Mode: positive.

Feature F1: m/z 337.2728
- 55.0545(15) <C4H7+>
- 57.0336(9) <C3H5O+>
- 67.0542(37) <C5H7+>
- 69.0699(26) <C5H9+>
- 81.0698(41) <C6H9+>
- 83.0853(24) <C6H11+>
- 95.0854(42) <C7H11+>
- 97.1009(17) <C7H13+>
- 107.0853(9) <C8H11+>
- 109.1009(19) <C8H13+>
- 121.1007(10)
- 123.1162(13) <C9H15+>
- 147.1165(9) <C11H15+>
- 337.2726(100) <precursor>
Interpretation: Ion formula C21H37O3+; adduct and structure open. Estimated probability 1.00. tR 11.6 min.

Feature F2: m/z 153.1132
- 70.0651(14) <C4H8N+ (C3H5N3 lost)>
- 83.0602(17) <C4H7N2+ (C3H6N2 lost)>
- 95.0602(23) <C5H7N2+ (C2H6N2 lost)>
- 109.0759(12) <C6H9N2+ (CH4N2 lost)>
- 110.0711(20) <C5H8N3+ (C2H5N lost)>
- 111.0200(36)
- 111.0798(15)
- 111.0914(33) <C6H11N2+ (CH2N2 lost)>
- 112.0177(67)
- 112.0503(30)
- 112.0867(100) <C5H10N3+ (C2H3N lost)>
- 113.0706(13)
- 136.0866(39) <C7H10N3+ (NH3 lost)>
- 153.1129(67) <precursor>
Interpretation: Ion formula C7H13N4+; adduct and structure open. Estimated probability 0.97. tR 11.7 min.

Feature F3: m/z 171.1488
- 55.0545(2)
- 72.0443(32) <C3H6NO+ (C6H13N lost)>
- 83.0853(9) <C6H11+ (C3H8N2O lost)>
- 89.0707(61) <C3H9N2O+ (C6H10 lost)>
- 100.1119(2)
- 130.1588(4)
- 171.1487(100) <precursor>
Interpretation: C9H19N2O+; most likely C9H18N2O as [M+H]+. No structure assigned. Estimated probability 0.90. tR 11.6 min.
Ranked candidates for C9H18N2O [M+H]+: 3-Cyclohexyl-1,1-dimethylurea, CN(C)C(=O)NC1CCCCC1 28% | other 72%

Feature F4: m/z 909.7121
- 67.0542(13) <C5H7+>
- 71.0853(7) <C5H11+>
- 81.0697(15) <C6H9+>
- 83.0853(8) <C6H11+>
- 93.0697(8) <C7H9+>
- 95.0853(16) <C7H11+>
- 107.0853(7) <C8H11+>
- 109.1009(8) <C8H13+>
- 277.2153(10) <C18H29O2+>
- 333.2028(12) <C18H30NaO4+>
- 335.2184(25) <C18H32NaO4+>
- 629.4709(12)
- 653.4734(12) <C39H66NaO6+>
- 909.7111(100) <precursor>
Interpretation: Best ion formula, uncertain: C55H98NaO8+. tR 11.6 min.

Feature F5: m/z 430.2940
- 161.1321(10) <C12H17+>
- 170.1172(29) <C9H16NO2+ from *c1c(O)c(C(C)CC)n(C)c1O>
- 182.1172(25) <C10H16NO2+>
- 196.0962(7) <C10H14NO3+ from *C(=O)c1c(O)c(C(C)CC)n(C)c1O>
- 196.1330(7) <C11H18NO2+>
- 214.1069(100) <C10H16NO4+>
- 215.1104(6)
- 316.2260(6) <C20H30NO2+>
- 340.2262(10) <C22H30NO2+ (C4H10O2 lost)>
- 358.2368(11) <C22H32NO3+ from *C1C=CC2CC(C)CC(C)C2C1C(=O)c1c(O)c(C(C)CC)n(C)c1O>
- 394.2731(15) <C26H36NO2+ (2 H2O lost)>
- 412.2834(68) <C26H38NO3+ (H2O lost)>
- 413.2867(12)
- 430.2940(10) <precursor>
Interpretation: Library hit: CCC(C)c1c(O)c(C(=O)C2C3C(C)CC(C)CC3C=CC2C2(C)OC2C)c(O)n1C; C26H39NO4; [M+H]+. tR 11.7 min.

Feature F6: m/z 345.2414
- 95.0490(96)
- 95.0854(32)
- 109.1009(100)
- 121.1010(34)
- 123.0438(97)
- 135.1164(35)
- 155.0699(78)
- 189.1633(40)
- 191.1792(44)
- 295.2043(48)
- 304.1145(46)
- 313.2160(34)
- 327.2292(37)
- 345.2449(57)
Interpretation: Unassigned. tR 11.6 min.

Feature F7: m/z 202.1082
- 62.0601(6)
- 79.0541(6) <C6H7+>
- 93.0444(6) <C5H5N2+>
- 93.0697(7) <C7H9+>
- 102.0912(14)
- 120.0555(23) <C6H6N3+ (C4H6N2 lost)>
- 121.0640(7)
- 134.0710(7) <C7H8N3+ (C3H4N2 lost)>
- 160.0735(10)
- 161.0818(100) <C8H9N4+ (C2H3N lost)>
- 165.0904(17)
- 179.0924(9)
- 183.1011(10)
- 202.1081(41) <precursor>
Interpretation: Ion formula C10H12N5+; adduct and structure open. Estimated probability 1.00. tR 11.7 min.

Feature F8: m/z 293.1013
- 59.0494(13)
- 69.0334(2) <C4H5O+>
- 95.0852(2)
- 101.0594(12)
- 197.0602(3)
- 201.0908(6) <C13H13O2+ (C2H4O4 lost)>
- 211.0747(3) <C14H11O2+ (CH6O4 lost)>
- 213.0903(5) <C14H13O2+ (CH4O4 lost)>
- 229.0853(22) <C14H13O3+ (CH2O2 + H2O lost)>
- 239.0694(6) <C15H11O3+ (3 H2O lost)>
- 257.0803(100) <C15H13O4+ (2 H2O lost)>
- 258.0845(11)
- 275.0904(28) <C15H15O5+ (H2O lost)>
- 293.1011(3) <precursor>
Interpretation: C15H16O6, [M+H]+: Altenuene or an isomer (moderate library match). COc1cc(O)c2c(c1)C1=CC(O)C(O)CC1(C)OC2=O. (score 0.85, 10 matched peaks). tR 11.7 min.

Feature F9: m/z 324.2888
- 62.0602(100) <C2H8NO+>
- 67.0542(6) <C5H7+>
- 69.0698(4) <C5H9+>
- 81.0698(11) <C6H9+>
- 83.0856(2)
- 95.0854(9) <C7H11+>
- 109.1007(3)
- 115.0750(2)
- 121.1012(3)
- 123.1167(2)
- 284.2945(6)
- 306.2790(7) <C20H36NO+ (H2O lost)>
- 307.2619(2)
- 324.2875(20) <precursor>
Interpretation: [M+H]+ of NAE 18:2, C20H37NO2. Estimated probability 0.97. tR 11.7 min.

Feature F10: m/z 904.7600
- 67.0543(66) <C5H7+>
- 71.0854(37) <C5H11+>
- 81.0698(91) <C6H9+>
- 83.0854(36) <C6H11+>
- 93.0697(42) <C7H9+>
- 95.0853(100) <C7H11+>
- 107.0851(33) <C8H11+>
- 109.1010(58) <C8H13+>
- 121.1009(36)
- 147.1165(36) <C11H15+>
- 277.2157(50) <C18H29O2+>
- 575.5023(72) <C37H67O4+>
- 589.4814(34) <C37H65O5+>
- 613.4789(54)
Interpretation: Ion formula C55H102NO8+; adduct and structure open. Estimated probability 0.96. tR 11.7 min.

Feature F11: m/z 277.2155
- 59.0493(44) <C3H7O+>
- 67.0543(27) <C5H7+>
- 79.0541(27) <C6H7+>
- 81.0698(32) <C6H9+>
- 93.0697(66) <C7H9+>
- 107.0853(46) <C8H11+>
- 121.1012(36)
- 135.1168(47) <C10H15+>
- 140.0344(30)
- 149.1319(22) <C11H17+>
- 231.0654(46)
- 233.0798(22)
- 259.0593(48)
- 277.2154(100) <precursor>
Interpretation: Ion formula C18H29O2+; adduct and structure open. Estimated probability 1.00. Possibly an in-source product of F10. tR 11.7 min.

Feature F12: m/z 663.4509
- 57.0701(14)
- 60.0445(2)
- 327.0771(17) <C18H16O4P+>
- 383.1397(46) <C22H24O4P+>
- 384.1438(6)
- 439.2023(68) <C26H32O4P+>
- 440.2053(11)
- 495.2650(100) <C30H40O4P+>
- 496.2689(18)
- 551.3278(36) <C34H48O4P+>
- 552.3315(7)
- 607.3900(28) <C38H56O4P+ (C4H8 lost)>
- 608.3937(7)
- 663.4491(11) <precursor>
Interpretation: C42H63O4P, seen as [M+H]+. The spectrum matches Tris(2,4-di-tert-butylphenyl)phosphate, CC(C)(C)c1ccc(OP(=O)(Oc2ccc(C(C)(C)C)cc2C(C)(C)C)Oc2ccc(C(C)(C)C)cc2C(C)(C)C)c(C(C)(C)C)c1 (MSI level 2). Compound class: Organic phosphoric acids and derivatives. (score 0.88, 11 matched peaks). tR 11.7 min.

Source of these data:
Species: Alternaria
Acquired on: Q Exactive
Time: 3 weeks
Extract: ethyl acetate
Material: fungal culture extract
Method: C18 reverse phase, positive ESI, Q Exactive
Data set: Chemical and Genetic Fungal Diversity
Tags: LCMS, ALTERNARIA
